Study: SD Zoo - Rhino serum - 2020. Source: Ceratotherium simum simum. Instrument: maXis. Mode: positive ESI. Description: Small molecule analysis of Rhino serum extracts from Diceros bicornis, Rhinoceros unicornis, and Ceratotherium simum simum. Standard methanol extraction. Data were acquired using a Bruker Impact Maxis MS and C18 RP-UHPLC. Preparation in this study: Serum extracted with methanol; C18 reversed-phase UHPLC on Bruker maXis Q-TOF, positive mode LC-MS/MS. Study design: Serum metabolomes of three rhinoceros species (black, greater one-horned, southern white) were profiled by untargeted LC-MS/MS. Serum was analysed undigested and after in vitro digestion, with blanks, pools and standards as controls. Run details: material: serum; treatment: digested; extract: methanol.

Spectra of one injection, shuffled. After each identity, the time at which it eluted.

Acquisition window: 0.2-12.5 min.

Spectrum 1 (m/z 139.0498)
66.031(0.024) 70.065(0.018) 93.044(1.000) [C5H5N2+] 94.029(0.021) 94.048(0.060)
95.060(0.117) [C5H7N2+] 97.042(0.032) 97.076(0.051) 112.039(0.026) 121.039(0.444) [C6H5N2O+]
122.040(0.055) 125.096(0.036) 139.050(0.077) [C6H7N2O2+ precursor]
Assignment: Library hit: Urocanic acid; C6H6N2O2; [M+H]+; O=C(O)C=Cc1cnc[nH]1. Belongs to Organoheterocyclic compounds / Azoles. RT 0.26 min.

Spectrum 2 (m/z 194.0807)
91.053(1.000) [C7H7+] 92.056(0.058) 107.049(0.115) [C7H7O+] 108.052(0.022) 135.043(0.162) [C8H7O2+]
Assignment: Ion formula C10H12NO3+; adduct and structure open. RT 2.30 min.

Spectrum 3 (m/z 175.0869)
90.902(0.034) 92.902(0.020) 103.053(0.101) [C8H7+] 130.064(1.000) [C9H8N+] 131.068(0.119)
158.065(0.014)
Assignment: C10H11N2O+; most likely C10H10N2O as [M+H]+. No structure assigned. Class: Indoles and derivatives. RT 2.58 min.
Ranked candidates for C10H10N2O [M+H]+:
- indole-3-acetamide, NC(=O)Cc1c[nH]c2ccccc12: 0.32
- N-(1H-indol-3-ylmethyl)formamide, O=CNCc1c[nH]c2ccccc12: 0.07
- none of these: 0.61

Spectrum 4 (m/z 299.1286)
103.051(0.041) 105.071(0.143) [C8H9+] 107.048(1.000) [C7H7O+] 108.053(0.093) 133.065(0.808) [C9H9O+]
133.103(0.051) 134.067(0.145) 141.068(0.050) 145.064(0.326) [C10H9O+] 146.065(0.064)
159.081(0.087) [C11H11O+] 181.050(0.053) 189.084(0.046) 235.112(0.040) [C17H15O+] 236.118(0.040)
245.093(0.097) 247.075(0.062) 248.085(0.059) 263.111(0.090)
Assignment: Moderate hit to Enterolactone, O=C1OCC(Cc2cccc(O)c2)C1Cc1cccc(O)c1; C18H18O4 as [M+H]+. The formula is firmer than the structure. (Furanoid lignans). RT 4.49 min.

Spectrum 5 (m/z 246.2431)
70.065(0.049) 88.075(0.111) 106.085(0.086) 124.089(0.034) 188.095(0.057)
202.216(0.071) [C12H28NO+] 228.232(0.235) [C14H30NO+] 229.236(0.042) 246.243(1.000) [C14H32NO2+ precursor]
Assignment: Ion formula C14H32NO2+; adduct and structure open. Class: Fatty Acyls. RT 4.59 min.

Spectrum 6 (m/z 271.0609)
95.086(0.052) 109.101(0.071) 153.018(0.163) [C7H5O4+] 163.042(0.049) 187.038(0.048) [C11H7O3+]
271.060(1.000) [C15H11O5+ precursor]
Assignment: Ion formula C15H11O5+; adduct and structure open. RT 4.46 min.

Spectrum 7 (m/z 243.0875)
103.054(0.081) [C8H7+] 118.066(0.041) 130.066(0.055) 145.076(0.230) [C9H9N2+] 157.069(0.062)
170.071(0.268) [C10H8N3+] 172.088(1.000) 173.091(0.091) 181.074(0.039) 198.066(0.571) [C11H8N3O+]
199.069(0.072) 200.084(0.041) 216.077(0.391) [C11H10N3O2+] 217.080(0.066) 225.077(0.092)
243.087(0.418) [C12H11N4O2+ precursor]
Assignment: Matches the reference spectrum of lumichrome. Formula C12H10N4O2, ion [M+H]+, structure Cc1cc2nc3nc(O)nc(O)c3nc2cc1C. Class: Organoheterocyclic compounds > Pteridines and derivatives. RT 3.56 min.

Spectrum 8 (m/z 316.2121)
81.068(0.102) 82.074(0.024) 84.079(0.081) 95.087(0.024) 102.091(1.000) [C5H12NO+]
103.094(0.061) 115.040(0.090) 123.116(0.412) [C9H15+] 128.107(0.161) [C7H14NO+] 316.212(0.216) [C16H30NO5+ precursor]
Assignment: C16H30NO5+; most likely C16H29NO5 as [M+H]+. No structure assigned. Class: Fatty Acyls. RT 2.57 min.
Ranked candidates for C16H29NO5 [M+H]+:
- COC(=O)CCC(=O)OCCN1C(C)(C)CC(O)CC1(C)C: 0.11
- CC1(C)CC(OC(=O)CCCC(=O)O)CC(C)(C)N1CCO (in silico): 0.03
- COC(=O)CCC(=O)OC1CC(C)(C)N(CCO)C(C)(C)C1 (in silico): 0.03
- none of these: 0.83
